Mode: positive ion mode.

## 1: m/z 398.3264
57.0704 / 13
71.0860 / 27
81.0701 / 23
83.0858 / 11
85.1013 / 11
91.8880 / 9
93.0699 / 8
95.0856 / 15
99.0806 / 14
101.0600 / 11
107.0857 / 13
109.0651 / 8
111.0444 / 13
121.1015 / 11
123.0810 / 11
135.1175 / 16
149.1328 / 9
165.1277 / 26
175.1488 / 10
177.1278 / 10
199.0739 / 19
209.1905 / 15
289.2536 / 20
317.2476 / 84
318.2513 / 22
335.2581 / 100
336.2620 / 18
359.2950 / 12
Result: Likely formula C23H40O4 ([M+NH4]+, ion C23H44NO4+). RT 5.8 min.
Peak assignments: 335.2581 C21H35O3+ (loss of C2H9NO); 317.2476 C21H33O2+ (loss of C2H11NO2); 289.2536 C20H33O+ (loss of C3H11NO3); 209.1905 C14H25O+ (loss of C9H19NO3); 177.1278 C12H17O+; 175.1488 C13H19+; 165.1277 C11H17O+; 149.1328 C11H17+; 135.1175 C10H15+; 123.0810 C8H11O+; 121.1015 C9H13+; 111.0444 C6H7O2+; 109.0651 C7H9O+; 107.0857 C8H11+; 101.0600 C5H9O2+; 99.0806 C6H11O+; 95.0856 C7H11+; 93.0699 C7H9+; 85.1013 C6H13+; 83.0858 C6H11+; 81.0701 C6H9+; 71.0860 C5H11+; 57.0704 C4H9+

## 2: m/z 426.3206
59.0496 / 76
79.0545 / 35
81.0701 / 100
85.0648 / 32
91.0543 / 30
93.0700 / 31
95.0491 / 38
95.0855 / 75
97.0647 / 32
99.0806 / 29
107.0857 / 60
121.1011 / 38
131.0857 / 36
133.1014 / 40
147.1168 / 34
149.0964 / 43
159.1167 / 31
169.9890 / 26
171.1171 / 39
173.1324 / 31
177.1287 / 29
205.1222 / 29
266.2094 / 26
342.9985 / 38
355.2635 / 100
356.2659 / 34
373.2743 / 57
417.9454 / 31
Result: Likely formula C24H40O5 ([M+NH4]+, ion C24H44NO5+). RT 3.8 min.
Peak assignments: 373.2743 C24H37O3+ (loss of 2 H2O + NH3); 355.2635 C24H35O2+ (loss of H9NO3); 205.1222 C13H17O2+; 173.1324 C13H17+; 171.1171 C13H15+; 159.1167 C12H15+; 149.0964 C10H13O+; 147.1168 C11H15+; 133.1014 C10H13+; 131.0857 C10H11+; 121.1011 C9H13+; 107.0857 C8H11+; 99.0806 C6H11O+; 97.0647 C6H9O+; 95.0855 C7H11+; 95.0491 C6H7O+; 93.0700 C7H9+; 91.0543 C7H7+; 85.0648 C5H9O+; 81.0701 C6H9+; 79.0545 C6H7+; 59.0496 C3H7O+
Candidates for C24H40O5 [M+NH4]+, with the chance of each: Butaprost, CCCC1(C(O)CC=CC2C(O)CC(=O)C2CCCCCCC(=O)OC)CCC1 0.46; CCC(O)C(C)C1OC1(C)CC(C)C=CC=C(C)C1OC(CC(=O)O)CCC1C 0.04; CC(CCC(=O)O)C1CCC2C3C(O)CC4CC(O)CCC4(CO)C3CCC12C 0.03; something else 0.47

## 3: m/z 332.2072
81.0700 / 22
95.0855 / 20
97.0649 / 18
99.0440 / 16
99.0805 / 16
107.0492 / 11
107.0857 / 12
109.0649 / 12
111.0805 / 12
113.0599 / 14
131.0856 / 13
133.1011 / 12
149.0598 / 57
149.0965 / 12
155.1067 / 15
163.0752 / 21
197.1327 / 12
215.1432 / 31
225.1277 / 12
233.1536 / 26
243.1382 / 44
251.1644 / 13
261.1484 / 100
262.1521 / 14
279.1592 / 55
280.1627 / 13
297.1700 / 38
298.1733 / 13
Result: Likely formula C16H26O6 ([M+NH4]+, ion C16H30NO6+). RT 3.6 min.
Peak assignments: 297.1700 C16H25O5+ (loss of H2O + NH3); 279.1592 C16H23O4+ (loss of 2 H2O + NH3); 261.1484 C16H21O3+ (loss of H9NO3); 251.1644 C15H23O3+ (loss of CH7NO3); 243.1382 C16H19O2+ (loss of H11NO4); 233.1536 C15H21O2+ (loss of CH9NO4); 215.1432 C15H19O+ (loss of CH11NO5); 197.1327 C15H17+ (loss of CH13NO6); 163.0752 C10H11O2+ (loss of C6H19NO4); 155.1067 C9H15O2+ (loss of C7H15NO4); 149.0965 C10H13O+ (loss of C6H17NO5); 149.0598 C9H9O2+ (loss of C7H21NO4); 133.1011 C10H13+ (loss of C6H17NO6); 131.0856 C10H11+; 113.0599 C6H9O2+; 111.0805 C7H11O+; 109.0649 C7H9O+; 107.0857 C8H11+; 107.0492 C7H7O+; 99.0805 C6H11O+; 99.0440 C5H7O2+; 97.0649 C6H9O+; 95.0855 C7H11+; 81.0700 C6H9+

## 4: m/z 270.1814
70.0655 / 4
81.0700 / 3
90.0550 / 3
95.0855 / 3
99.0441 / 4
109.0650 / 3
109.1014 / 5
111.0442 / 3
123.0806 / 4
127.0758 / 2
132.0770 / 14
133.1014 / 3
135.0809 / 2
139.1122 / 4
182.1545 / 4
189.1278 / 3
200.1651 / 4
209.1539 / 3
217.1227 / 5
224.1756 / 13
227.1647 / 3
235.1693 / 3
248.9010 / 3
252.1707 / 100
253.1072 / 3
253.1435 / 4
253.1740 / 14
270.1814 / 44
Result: Likely formula C13H23N3O3 ([M+H]+, ion C13H24N3O3+). RT 2.8 min.
Peak assignments: 270.1814 C13H24N3O3+ precursor; 252.1707 C13H22N3O2+ (loss of H2O); 224.1756 C12H22N3O+ (loss of CH2O2); 139.1122 C9H15O+ (loss of C4H9N3O2); 132.0770 C4H10N3O2+ (loss of C9H14O); 109.1014 C8H13+ (loss of C5H11N3O3); 99.0441 C5H7O2+ (loss of C8H17N3O)

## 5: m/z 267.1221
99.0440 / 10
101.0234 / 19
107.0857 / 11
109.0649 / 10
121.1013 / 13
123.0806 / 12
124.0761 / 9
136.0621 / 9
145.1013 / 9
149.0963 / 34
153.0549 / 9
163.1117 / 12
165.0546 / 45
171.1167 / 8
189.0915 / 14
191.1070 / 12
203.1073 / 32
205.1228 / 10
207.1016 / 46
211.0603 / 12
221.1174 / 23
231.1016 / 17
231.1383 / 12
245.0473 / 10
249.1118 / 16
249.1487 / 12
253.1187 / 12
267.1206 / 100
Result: Not annotated. RT 3.3 min.

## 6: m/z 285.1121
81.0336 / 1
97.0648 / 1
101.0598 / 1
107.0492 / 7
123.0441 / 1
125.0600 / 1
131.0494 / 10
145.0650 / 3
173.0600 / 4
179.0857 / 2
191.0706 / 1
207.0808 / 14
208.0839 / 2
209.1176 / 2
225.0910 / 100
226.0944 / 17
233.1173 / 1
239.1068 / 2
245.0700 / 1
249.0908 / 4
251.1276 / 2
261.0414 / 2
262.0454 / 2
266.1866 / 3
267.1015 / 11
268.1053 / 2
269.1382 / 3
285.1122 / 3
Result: Likely formula C17H16O4 ([M+H]+, ion C17H17O4+). RT 3.1 min.
Peak assignments: 285.1122 C17H17O4+ precursor; 267.1015 C17H15O3+ (loss of H2O); 225.0910 C15H13O2+ (loss of C2H4O2); 207.0808 C15H11O+ (loss of C2H6O3); 173.0600 C11H9O2+ (loss of C6H8O2); 131.0494 C9H7O+ (loss of C8H10O3); 107.0492 C7H7O+ (loss of C10H10O3)

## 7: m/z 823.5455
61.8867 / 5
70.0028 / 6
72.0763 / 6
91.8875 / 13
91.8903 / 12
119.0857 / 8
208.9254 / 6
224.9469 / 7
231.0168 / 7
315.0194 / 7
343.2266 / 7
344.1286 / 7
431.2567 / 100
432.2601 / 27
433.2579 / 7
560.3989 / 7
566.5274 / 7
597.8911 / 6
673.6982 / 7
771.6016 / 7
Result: No confident match or formula. RT 5.0 min.
